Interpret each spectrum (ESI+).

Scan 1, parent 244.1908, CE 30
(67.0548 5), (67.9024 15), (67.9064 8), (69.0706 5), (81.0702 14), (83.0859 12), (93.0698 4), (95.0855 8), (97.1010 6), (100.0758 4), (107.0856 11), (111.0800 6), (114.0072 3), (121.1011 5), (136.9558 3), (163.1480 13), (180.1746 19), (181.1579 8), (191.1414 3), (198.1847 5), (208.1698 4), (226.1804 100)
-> Likely formula C13H25NO3 ([M+H]+, ion C13H26NO3+). Class: Fatty Acyls. Estimated probability 0.96. RT = 667 s.
Candidates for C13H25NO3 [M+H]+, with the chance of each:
  13-amino-13-oxotridecanoic acid, NC(=O)CCCCCCCCCCCC(=O)O (in silico) 0.21
  none of these 0.79
Peak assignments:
  67.0548 C5H7+
  69.0706 C5H9+
  81.0702 C6H9+
  83.0859 C6H11+
  95.0855 C7H11+
  97.1010 C7H13+
  107.0856 C8H11+
  111.0800 C7H11O+
  121.1011 C9H13+
  163.1480 C12H19+ loss of CH7NO3
  180.1746 C12H22N+ loss of CH2O2 + H2O
  181.1579 C12H21O+ loss of CH5NO2
  198.1847 C12H24NO+ loss of CH2O2
  226.1804 C13H24NO2+ loss of H2O

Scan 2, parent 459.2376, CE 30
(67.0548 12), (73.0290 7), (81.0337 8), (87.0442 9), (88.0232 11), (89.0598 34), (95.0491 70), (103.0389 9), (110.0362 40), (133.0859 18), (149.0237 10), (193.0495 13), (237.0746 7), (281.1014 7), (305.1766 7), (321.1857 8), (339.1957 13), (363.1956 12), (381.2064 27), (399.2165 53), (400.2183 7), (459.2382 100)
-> Ion formula C26H35O7+; adduct and structure open. Estimated probability 1.00. RT = 668 s.
Peak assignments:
  67.0548 C5H7+
  73.0290 C3H5O2+
  81.0337 C5H5O+
  87.0442 C4H7O2+
  95.0491 C6H7O+
  103.0389 C4H7O3+
  110.0362 C6H6O2+•
  149.0237 C8H5O3+
  193.0495 C10H9O4+
  281.1014 C14H17O6+
  321.1857 C22H25O2+
  339.1957 C22H27O3+
  363.1956 C24H27O3+ loss of C2H8O4
  381.2064 C24H29O4+ loss of C2H6O3
  399.2165 C24H31O5+ loss of C2H4O2
  459.2382 precursor

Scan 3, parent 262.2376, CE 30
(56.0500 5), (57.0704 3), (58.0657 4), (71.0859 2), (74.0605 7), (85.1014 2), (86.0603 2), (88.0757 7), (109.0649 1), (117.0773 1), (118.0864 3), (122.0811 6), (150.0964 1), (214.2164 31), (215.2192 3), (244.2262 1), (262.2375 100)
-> Ion formula C14H32NO3+; adduct and structure open. Estimated probability 0.98. RT = 672 s.
Peak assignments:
  56.0500 C3H6N+
  57.0704 C4H9+
  58.0657 C3H8N+
  71.0859 C5H11+
  74.0605 C3H8NO+
  85.1014 C6H13+
  86.0603 C4H8NO+
  88.0757 C4H10NO+
  118.0864 C5H12NO2+
  122.0811 C4H12NO3+
  214.2164 C13H28NO+ loss of CH4O2
  262.2375 precursor

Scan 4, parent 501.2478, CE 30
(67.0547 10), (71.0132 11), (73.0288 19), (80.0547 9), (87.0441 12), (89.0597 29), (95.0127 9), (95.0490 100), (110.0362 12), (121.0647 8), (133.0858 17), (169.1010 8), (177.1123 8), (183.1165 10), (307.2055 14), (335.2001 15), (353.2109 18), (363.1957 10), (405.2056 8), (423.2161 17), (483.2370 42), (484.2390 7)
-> Ion formula C28H37O8+; adduct and structure open. Estimated probability 0.99. RT = 679 s.
Peak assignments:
  67.0547 C5H7+
  71.0132 C3H3O2+
  73.0288 C3H5O2+
  87.0441 C4H7O2+
  95.0127 C5H3O2+
  95.0490 C6H7O+
  110.0362 C6H6O2+•
  121.0647 C8H9O+
  169.1010 C13H13+
  183.1165 C14H15+
  307.2055 C22H27O+
  335.2001 C23H27O2+
  353.2109 C23H29O3+
  363.1957 C24H27O3+
  405.2056 C26H29O4+ loss of C2H8O4
  423.2161 C26H31O5+ loss of C2H6O3
  483.2370 C28H35O7+ loss of H2O

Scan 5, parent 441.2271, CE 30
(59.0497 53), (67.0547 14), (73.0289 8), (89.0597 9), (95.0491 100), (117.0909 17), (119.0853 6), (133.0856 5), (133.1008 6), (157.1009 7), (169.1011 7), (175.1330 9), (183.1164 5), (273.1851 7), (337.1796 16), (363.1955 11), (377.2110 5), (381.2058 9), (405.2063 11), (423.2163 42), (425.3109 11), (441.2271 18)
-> Ion formula C26H33O6+; adduct and structure open. Estimated probability 0.98. RT = 679 s.
Peak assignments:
  59.0497 C3H7O+
  67.0547 C5H7+
  73.0289 C3H5O2+
  95.0491 C6H7O+
  117.0909 C6H13O2+
  119.0853 C9H11+
  157.1009 C12H13+
  169.1011 C13H13+
  175.1330 C9H19O3+
  183.1164 C14H15+
  273.1851 C18H25O2+
  337.1796 C22H25O3+
  363.1955 C24H27O3+ loss of C2H6O3
  377.2110 C25H29O3+ loss of CH2O2 + H2O
  381.2058 C24H29O4+ loss of C2H4O2
  405.2063 C26H29O4+ loss of 2 H2O
  423.2163 C26H31O5+ loss of H2O
  441.2271 precursor

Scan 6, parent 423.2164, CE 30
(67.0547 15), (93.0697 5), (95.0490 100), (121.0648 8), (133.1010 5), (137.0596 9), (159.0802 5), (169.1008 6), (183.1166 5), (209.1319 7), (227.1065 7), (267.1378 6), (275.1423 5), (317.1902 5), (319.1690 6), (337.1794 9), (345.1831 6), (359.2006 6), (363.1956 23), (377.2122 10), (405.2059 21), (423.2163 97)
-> Ion formula C26H31O5+; adduct and structure open. Estimated probability 0.97. RT = 681 s.
Peak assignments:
  67.0547 C5H7+
  93.0697 C7H9+
  95.0490 C6H7O+
  121.0648 C8H9O+
  137.0596 C8H9O2+
  159.0802 C11H11O+
  169.1008 C13H13+
  183.1166 C14H15+
  209.1319 C16H17+
  227.1065 C15H15O2+
  267.1378 C18H19O2+
  275.1423 C20H19O+
  317.1902 C23H25O+
  319.1690 C22H23O2+
  337.1794 C22H25O3+ loss of C4H6O2
  359.2006 C25H27O2+ loss of CH2O2 + H2O
  363.1956 C24H27O3+ loss of C2H4O2
  377.2122 C25H29O3+ loss of CH2O2
  405.2059 C26H29O4+ loss of H2O
  423.2163 precursor

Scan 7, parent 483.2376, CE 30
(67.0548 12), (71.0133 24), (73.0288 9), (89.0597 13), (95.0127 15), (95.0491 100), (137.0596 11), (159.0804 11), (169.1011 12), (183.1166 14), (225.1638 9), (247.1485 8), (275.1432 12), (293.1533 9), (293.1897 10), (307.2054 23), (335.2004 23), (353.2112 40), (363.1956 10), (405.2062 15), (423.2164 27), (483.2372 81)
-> Ion formula C28H35O7+; adduct and structure open. Estimated probability 0.94. May be an in-source fragment of scan 4. RT = 682 s.
Peak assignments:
  67.0548 C5H7+
  71.0133 C3H3O2+
  73.0288 C3H5O2+
  95.0127 C5H3O2+
  95.0491 C6H7O+
  137.0596 C8H9O2+
  159.0804 C11H11O+
  169.1011 C13H13+
  183.1166 C14H15+
  225.1638 C17H21+
  247.1485 C19H19+
  275.1432 C20H19O+
  293.1533 C20H21O2+
  293.1897 C21H25O+
  307.2054 C22H27O+
  335.2004 C23H27O2+
  353.2112 C23H29O3+
  363.1956 C24H27O3+
  405.2062 C26H29O4+ loss of C2H6O3
  423.2164 C26H31O5+ loss of C2H4O2
  483.2372 precursor

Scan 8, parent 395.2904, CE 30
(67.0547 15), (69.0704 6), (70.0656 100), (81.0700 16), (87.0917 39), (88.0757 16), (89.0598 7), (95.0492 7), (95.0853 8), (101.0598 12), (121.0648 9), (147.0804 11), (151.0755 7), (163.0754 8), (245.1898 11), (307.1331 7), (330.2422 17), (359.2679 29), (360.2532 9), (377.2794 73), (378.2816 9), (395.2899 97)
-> Likely formula C22H38N2O4 ([M+H]+, ion C22H39N2O4+). Estimated probability 0.82. RT = 682 s.
Peak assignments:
  67.0547 C5H7+
  69.0704 C5H9+
  70.0656 C4H8N+
  81.0700 C6H9+
  87.0917 C4H11N2+
  88.0757 C4H10NO+
  95.0492 C6H7O+
  95.0853 C7H11+
  101.0598 C5H9O2+
  121.0648 C8H9O+
  147.0804 C10H11O+
  151.0755 C9H11O2+
  163.0754 C10H11O2+
  245.1898 C17H25O+
  330.2422 C21H32NO2+ loss of CH7NO2
  359.2679 C22H35N2O2+ loss of 2 H2O
  360.2532 C22H34NO3+ loss of H2O + NH3
  377.2794 C22H37N2O3+ loss of H2O
  395.2899 precursor

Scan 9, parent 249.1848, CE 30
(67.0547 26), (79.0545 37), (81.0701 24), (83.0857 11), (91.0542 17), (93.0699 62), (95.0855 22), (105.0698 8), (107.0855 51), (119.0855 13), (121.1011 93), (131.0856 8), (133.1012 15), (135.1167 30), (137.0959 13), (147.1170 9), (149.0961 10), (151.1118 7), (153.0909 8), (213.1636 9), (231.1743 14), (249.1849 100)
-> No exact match. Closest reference: FA 18:4 ([M+H]+ 277.2162), shifted by -28.0313 (-C2H4). (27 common, 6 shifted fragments) Formula C16H24O2, [M+H]+. Suggests C2H4 fewer (chain two carbons shorter). The formula is firmer than the structure. RT = 688 s.
Peak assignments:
  67.0547 C5H7+
  79.0545 C6H7+
  81.0701 C6H9+
  83.0857 C6H11+
  91.0542 C7H7+
  93.0699 C7H9+
  95.0855 C7H11+
  105.0698 C8H9+
  107.0855 C8H11+
  119.0855 C9H11+
  121.1011 C9H13+
  131.0856 C10H11+
  135.1167 C10H15+
  137.0959 C9H13O+
  147.1170 C11H15+
  151.1118 C10H15O+ loss of C6H10O
  231.1743 C16H23O+ loss of H2O
  249.1849 precursor

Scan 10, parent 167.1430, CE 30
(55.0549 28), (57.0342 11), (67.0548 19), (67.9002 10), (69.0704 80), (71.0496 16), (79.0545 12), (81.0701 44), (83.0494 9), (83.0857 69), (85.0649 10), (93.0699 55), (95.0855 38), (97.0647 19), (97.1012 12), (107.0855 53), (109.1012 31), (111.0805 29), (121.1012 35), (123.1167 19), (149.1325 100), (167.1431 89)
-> Ion formula C11H19O+; adduct and structure open. Estimated probability 1.00. RT = 688 s.
Peak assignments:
  55.0549 C4H7+
  57.0342 C3H5O+
  67.0548 C5H7+
  69.0704 C5H9+ loss of C6H10O
  71.0496 C4H7O+ loss of C7H12
  79.0545 C6H7+ loss of C5H12O
  81.0701 C6H9+ loss of C5H10O
  83.0494 C5H7O+ loss of C6H12
  83.0857 C6H11+ loss of C5H8O
  85.0649 C5H9O+ loss of C6H10
  93.0699 C7H9+ loss of C4H10O
  95.0855 C7H11+ loss of C4H8O
  97.0647 C6H9O+ loss of C5H10
  97.1012 C7H13+ loss of C4H6O
  107.0855 C8H11+ loss of C3H8O
  109.1012 C8H13+ loss of C3H6O
  111.0805 C7H11O+ loss of C4H8
  121.1012 C9H13+ loss of C2H6O
  123.1167 C9H15+ loss of C2H4O
  149.1325 C11H17+ loss of H2O
  167.1431 precursor

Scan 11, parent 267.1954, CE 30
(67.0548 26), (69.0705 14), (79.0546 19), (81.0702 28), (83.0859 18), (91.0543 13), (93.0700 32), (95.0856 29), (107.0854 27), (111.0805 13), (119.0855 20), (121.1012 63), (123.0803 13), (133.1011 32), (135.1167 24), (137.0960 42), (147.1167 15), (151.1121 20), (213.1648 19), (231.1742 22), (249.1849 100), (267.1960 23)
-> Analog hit: FA 18:2;O3 | [M+H-2H2O]+ | delta -26.0157 | -C2H2. (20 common, 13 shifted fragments) That gives C16H27O3+. The formula is firmer than the structure. RT = 688 s.
Peak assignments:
  67.0548 C5H7+
  69.0705 C5H9+
  79.0546 C6H7+
  81.0702 C6H9+
  83.0859 C6H11+
  91.0543 C7H7+
  93.0700 C7H9+
  95.0856 C7H11+
  107.0854 C8H11+
  111.0805 C7H11O+
  119.0855 C9H11+
  121.1012 C9H13+
  123.0803 C8H11O+
  135.1167 C10H15+
  137.0960 C9H13O+
  147.1167 C11H15+
  151.1121 C10H15O+
  231.1742 C16H23O+ loss of 2 H2O
  249.1849 C16H25O2+ loss of H2O
  267.1960 precursor

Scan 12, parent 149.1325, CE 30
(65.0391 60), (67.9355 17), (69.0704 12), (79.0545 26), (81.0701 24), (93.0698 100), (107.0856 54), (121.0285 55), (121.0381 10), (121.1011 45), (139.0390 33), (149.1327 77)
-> Ion formula C11H17+; adduct and structure open. May be an in-source fragment. Estimated probability 1.00. RT = 689 s.
Peak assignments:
  65.0391 C5H5+ loss of C6H12
  69.0704 C5H9+ loss of C6H8
  79.0545 C6H7+ loss of C5H10
  81.0701 C6H9+ loss of C5H8
  93.0698 C7H9+ loss of C4H8
  107.0856 C8H11+ loss of C3H6
  121.1011 C9H13+ loss of C2H4
  149.1327 precursor

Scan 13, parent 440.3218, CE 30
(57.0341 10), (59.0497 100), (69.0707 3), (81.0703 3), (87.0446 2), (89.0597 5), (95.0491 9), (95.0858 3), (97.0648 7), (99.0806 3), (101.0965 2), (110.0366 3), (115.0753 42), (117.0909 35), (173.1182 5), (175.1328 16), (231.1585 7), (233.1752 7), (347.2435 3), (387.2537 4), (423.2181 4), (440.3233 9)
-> Likely formula C21H42O8 ([M+NH4]+, ion C21H46NO8+). Class: Organooxygen compounds. Estimated probability 0.96. RT = 690 s.
Candidates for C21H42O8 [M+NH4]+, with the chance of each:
  CC(O)COC(C)COC(C)COC(C)COC(C)COC(C)COCC1CO1 (in silico) 0.10
  CC(=O)COC(C)COC(C)COC(C)COC(C)COC(C)COC(C)CO (in silico) 0.03
  none of these 0.87
Peak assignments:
  57.0341 C3H5O+
  59.0497 C3H7O+
  89.0597 C4H9O2+
  95.0491 C6H7O+
  97.0648 C6H9O+
  115.0753 C6H11O2+
  117.0909 C6H13O2+
  173.1182 C9H17O3+
  175.1328 C9H19O3+
  231.1585 C12H23O4+
  233.1752 C12H25O4+
  440.3233 precursor

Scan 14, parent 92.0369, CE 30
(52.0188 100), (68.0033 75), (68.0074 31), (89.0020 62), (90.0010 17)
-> No annotation. RT = 691 s

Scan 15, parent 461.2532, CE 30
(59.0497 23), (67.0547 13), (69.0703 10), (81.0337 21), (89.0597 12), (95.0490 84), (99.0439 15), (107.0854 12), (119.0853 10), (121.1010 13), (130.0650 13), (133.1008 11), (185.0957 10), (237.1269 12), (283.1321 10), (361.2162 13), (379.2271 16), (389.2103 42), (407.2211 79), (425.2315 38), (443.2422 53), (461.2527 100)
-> Ion formula C26H37O7+; adduct and structure open. Estimated probability 0.99. RT = 691 s.
Peak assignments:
  59.0497 C3H7O+
  67.0547 C5H7+
  69.0703 C5H9+
  81.0337 C5H5O+
  95.0490 C6H7O+
  99.0439 C5H7O2+
  107.0854 C8H11+
  119.0853 C9H11+
  121.1010 C9H13+
  185.0957 C13H13O+
  237.1269 C17H17O+
  283.1321 C18H19O3+
  361.2162 C25H29O2+
  379.2271 C25H31O3+ loss of CH6O4
  389.2103 C26H29O3+ loss of H8O4
  407.2211 C26H31O4+ loss of 3 H2O
  425.2315 C26H33O5+ loss of 2 H2O
  443.2422 C26H35O6+ loss of H2O
  461.2527 precursor

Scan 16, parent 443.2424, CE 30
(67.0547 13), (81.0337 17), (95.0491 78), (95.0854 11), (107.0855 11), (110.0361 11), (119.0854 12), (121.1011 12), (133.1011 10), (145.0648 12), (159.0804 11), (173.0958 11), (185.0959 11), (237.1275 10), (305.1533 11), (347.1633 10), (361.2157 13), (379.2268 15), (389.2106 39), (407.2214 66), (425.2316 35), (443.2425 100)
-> Ion formula C26H35O6+; adduct and structure open. Estimated probability 1.00. RT = 692 s.
Peak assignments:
  67.0547 C5H7+
  81.0337 C5H5O+
  95.0491 C6H7O+
  95.0854 C7H11+
  107.0855 C8H11+
  110.0361 C6H6O2+•
  119.0854 C9H11+
  121.1011 C9H13+
  145.0648 C10H9O+
  159.0804 C11H11O+
  173.0958 C12H13O+
  185.0959 C13H13O+
  237.1275 C17H17O+
  347.1633 C23H23O3+ loss of C3H12O3
  361.2157 C25H29O2+ loss of CH6O4
  379.2268 C25H31O3+ loss of CH2O2 + H2O
  389.2106 C26H29O3+ loss of 3 H2O
  407.2214 C26H31O4+ loss of 2 H2O
  425.2316 C26H33O5+ loss of H2O
  443.2425 precursor

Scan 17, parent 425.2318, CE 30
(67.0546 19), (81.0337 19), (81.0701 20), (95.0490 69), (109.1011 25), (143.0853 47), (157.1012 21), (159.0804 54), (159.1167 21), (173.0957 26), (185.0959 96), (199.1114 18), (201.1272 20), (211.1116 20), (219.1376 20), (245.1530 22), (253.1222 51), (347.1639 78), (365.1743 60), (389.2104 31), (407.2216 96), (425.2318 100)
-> Ion formula C26H33O5+; adduct and structure open. Estimated probability 0.96. RT = 693 s.
Peak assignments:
  67.0546 C5H7+
  81.0337 C5H5O+
  81.0701 C6H9+
  95.0490 C6H7O+
  109.1011 C8H13+
  143.0853 C11H11+
  157.1012 C12H13+
  159.0804 C11H11O+
  159.1167 C12H15+
  173.0957 C12H13O+
  185.0959 C13H13O+
  199.1114 C14H15O+
  201.1272 C14H17O+
  211.1116 C15H15O+
  219.1376 C14H19O2+
  245.1530 C16H21O2+
  253.1222 C17H17O2+
  347.1639 C23H23O3+ loss of C3H10O2
  365.1743 C23H25O4+ loss of C3H8O
  389.2104 C26H29O3+ loss of 2 H2O
  407.2216 C26H31O4+ loss of H2O
  425.2318 precursor

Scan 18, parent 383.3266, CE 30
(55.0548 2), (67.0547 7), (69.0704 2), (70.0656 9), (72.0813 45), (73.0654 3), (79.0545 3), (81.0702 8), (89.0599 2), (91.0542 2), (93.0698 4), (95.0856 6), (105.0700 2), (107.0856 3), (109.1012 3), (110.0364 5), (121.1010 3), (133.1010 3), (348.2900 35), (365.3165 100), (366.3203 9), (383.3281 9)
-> Likely formula C22H42N2O3 ([M+H]+, ion C22H43N2O3+). Estimated probability 0.98. RT = 694 s.
Peak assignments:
  67.0547 C5H7+
  70.0656 C4H8N+
  72.0813 C4H10N+
  81.0702 C6H9+
  95.0856 C7H11+
  348.2900 C22H38NO2+ loss of H2O + NH3
  365.3165 C22H41N2O2+ loss of H2O
  383.3281 precursor

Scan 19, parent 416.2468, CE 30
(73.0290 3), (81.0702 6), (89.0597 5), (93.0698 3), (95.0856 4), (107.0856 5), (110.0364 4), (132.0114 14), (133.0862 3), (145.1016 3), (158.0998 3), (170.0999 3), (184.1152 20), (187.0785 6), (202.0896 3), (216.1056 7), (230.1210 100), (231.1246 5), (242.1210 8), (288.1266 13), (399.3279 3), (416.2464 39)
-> Best formula C21H37NO5S as [M+H]+; not identified further. RT = 696 s.
Peak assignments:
  81.0702 C6H9+
  107.0856 C8H11+
  132.0114 C4H6NO2S+
  184.1152 C10H18NS+
  187.0785 C9H15O2S+
  216.1056 C10H18NO2S+
  230.1210 C11H20NO2S+
  242.1210 C12H20NO2S+
  288.1266 C13H22NO4S+
  416.2464 precursor

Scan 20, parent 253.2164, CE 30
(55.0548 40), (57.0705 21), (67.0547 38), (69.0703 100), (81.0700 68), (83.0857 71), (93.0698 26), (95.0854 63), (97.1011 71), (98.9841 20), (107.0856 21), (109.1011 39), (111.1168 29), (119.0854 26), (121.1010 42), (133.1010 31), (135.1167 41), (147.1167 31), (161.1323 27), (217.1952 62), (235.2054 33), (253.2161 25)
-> Ion formula C16H29O2+; adduct and structure open. Class: Fatty Acyls. Estimated probability 1.00. RT = 696 s.
Peak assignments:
  55.0548 C4H7+
  57.0705 C4H9+
  67.0547 C5H7+
  69.0703 C5H9+
  81.0700 C6H9+
  83.0857 C6H11+
  93.0698 C7H9+
  95.0854 C7H11+
  97.1011 C7H13+
  107.0856 C8H11+
  109.1011 C8H13+
  111.1168 C8H15+
  119.0854 C9H11+
  121.1010 C9H13+
  135.1167 C10H15+
  217.1952 C16H25+ loss of 2 H2O
  235.2054 C16H27O+ loss of H2O
  253.2161 precursor

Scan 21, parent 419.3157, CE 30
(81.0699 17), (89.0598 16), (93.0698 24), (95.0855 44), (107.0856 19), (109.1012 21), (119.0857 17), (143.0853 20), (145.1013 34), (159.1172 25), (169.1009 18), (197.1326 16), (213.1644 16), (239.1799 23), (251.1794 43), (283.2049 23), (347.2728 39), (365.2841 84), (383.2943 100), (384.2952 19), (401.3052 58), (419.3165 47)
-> Ion formula C26H43O4+; adduct and structure open. Class: Steroids and steroid derivatives. Estimated probability 0.98. RT = 697 s.
Peak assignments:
  81.0699 C6H9+
  93.0698 C7H9+
  95.0855 C7H11+
  107.0856 C8H11+
  109.1012 C8H13+
  119.0857 C9H11+
  143.0853 C11H11+
  145.1013 C11H13+
  159.1172 C12H15+
  169.1009 C13H13+
  197.1326 C15H17+
  213.1644 C16H21+
  347.2728 C26H35+ loss of H8O4
  365.2841 C26H37O+ loss of 3 H2O
  383.2943 C26H39O2+ loss of 2 H2O
  401.3052 C26H41O3+ loss of H2O
  419.3165 precursor

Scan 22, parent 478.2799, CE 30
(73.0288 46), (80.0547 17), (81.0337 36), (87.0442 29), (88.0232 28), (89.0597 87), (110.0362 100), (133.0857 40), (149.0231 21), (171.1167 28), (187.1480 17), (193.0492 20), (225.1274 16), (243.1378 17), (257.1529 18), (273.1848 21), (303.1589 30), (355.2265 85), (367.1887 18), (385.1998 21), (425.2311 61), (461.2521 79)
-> Likely formula C26H36O7 ([M+NH4]+, ion C26H40NO7+). Another ion of the same compound would help confirm this. Estimated probability 0.80. RT = 698 s.
Peak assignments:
  73.0288 C3H5O2+
  81.0337 C5H5O+
  87.0442 C4H7O2+
  110.0362 C6H6O2+•
  149.0231 C8H5O3+
  171.1167 C13H15+
  187.1480 C14H19+
  193.0492 C10H9O4+
  225.1274 C16H17O+
  243.1378 C16H19O2+
  257.1529 C17H21O2+
  273.1848 C18H25O2+
  303.1589 C18H23O4+
  355.2265 C23H31O3+
  367.1887 C23H27O4+
  385.1998 C23H29O5+ loss of C3H11NO2
  425.2311 C26H33O5+ loss of 2 H2O + NH3
  461.2521 C26H37O7+ loss of NH3

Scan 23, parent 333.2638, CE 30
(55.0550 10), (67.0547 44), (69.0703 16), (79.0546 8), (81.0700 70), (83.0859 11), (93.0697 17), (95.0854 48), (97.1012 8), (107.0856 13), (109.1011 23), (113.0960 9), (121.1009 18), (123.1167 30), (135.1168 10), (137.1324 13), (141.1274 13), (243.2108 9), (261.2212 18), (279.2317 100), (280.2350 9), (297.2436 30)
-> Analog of 13,14-dihydro Prostaglandin F1-alpha (CCCCCC(O)CCC1C(O)CC(O)C1CCCCCCC(=O)O); mass difference -26.0157, -C2H2. 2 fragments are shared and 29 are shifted. Formula C18H36O5, [M+H]+. Most simply C2H2 fewer, position undetermined. Treat the relationship as a lead only. RT = 698 s.
Peak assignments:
  55.0550 C4H7+
  67.0547 C5H7+
  69.0703 C5H9+
  79.0546 C6H7+
  81.0700 C6H9+
  83.0859 C6H11+
  93.0697 C7H9+
  95.0854 C7H11+
  97.1012 C7H13+
  107.0856 C8H11+
  109.1011 C8H13+
  121.1009 C9H13+
  123.1167 C9H15+
  135.1168 C10H15+
  137.1324 C10H17+
  243.2108 C18H27+ loss of H10O5
  261.2212 C18H29O+ loss of H8O4
  279.2317 C18H31O2+ loss of 3 H2O
  297.2436 C18H33O3+ loss of 2 H2O

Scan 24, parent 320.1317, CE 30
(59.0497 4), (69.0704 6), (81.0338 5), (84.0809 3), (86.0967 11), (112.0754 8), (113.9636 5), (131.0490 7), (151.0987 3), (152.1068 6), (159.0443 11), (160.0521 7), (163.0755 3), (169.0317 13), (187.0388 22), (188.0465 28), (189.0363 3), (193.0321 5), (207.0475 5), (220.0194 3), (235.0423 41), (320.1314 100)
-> Likely formula C17H21NO3S ([M+H]+, ion C17H22NO3S+). Estimated probability 0.95. RT = 699 s.
Peak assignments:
  59.0497 C3H7O+
  69.0704 C5H9+
  81.0338 C5H5O+
  84.0809 C5H10N+
  86.0967 C5H12N+
  112.0754 C6H10NO+
  113.9636 C3NO2S+
  131.0490 C9H7O+
  152.1068 C9H14NO+
  159.0443 C10H7O2+
  160.0521 C10H8O2+•
  163.0755 C10H11O2+
  169.0317 C8H9O2S+
  187.0388 C11H7O3+
  188.0465 C11H8O3+•
  189.0363 C11H9OS+
  193.0321 C10H9O2S+
  207.0475 C11H11O2S+
  235.0423 C12H11O3S+ loss of C5H11N
  320.1314 precursor

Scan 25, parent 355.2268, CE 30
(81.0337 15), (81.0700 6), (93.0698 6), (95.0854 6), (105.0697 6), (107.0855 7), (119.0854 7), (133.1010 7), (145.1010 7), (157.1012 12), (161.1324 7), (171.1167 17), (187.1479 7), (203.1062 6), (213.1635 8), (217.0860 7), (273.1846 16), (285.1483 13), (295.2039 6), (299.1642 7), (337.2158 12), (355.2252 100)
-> Ion formula C23H31O3+; adduct and structure open. Estimated probability 0.98. RT = 699 s.
Peak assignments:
  81.0337 C5H5O+
  81.0700 C6H9+
  93.0698 C7H9+
  95.0854 C7H11+
  105.0697 C8H9+
  107.0855 C8H11+
  119.0854 C9H11+
  145.1010 C11H13+
  157.1012 C12H13+
  161.1324 C12H17+
  171.1167 C13H15+
  187.1479 C14H19+
  203.1062 C13H15O2+
  213.1635 C16H21+
  217.0860 C13H13O3+
  273.1846 C18H25O2+ loss of C5H6O
  285.1483 C18H21O3+ loss of C5H10
  299.1642 C19H23O3+ loss of C4H8
  337.2158 C23H29O2+ loss of H2O
  355.2252 precursor

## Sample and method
Instrument: Thermo Scientific Q Exactive Plus
Repository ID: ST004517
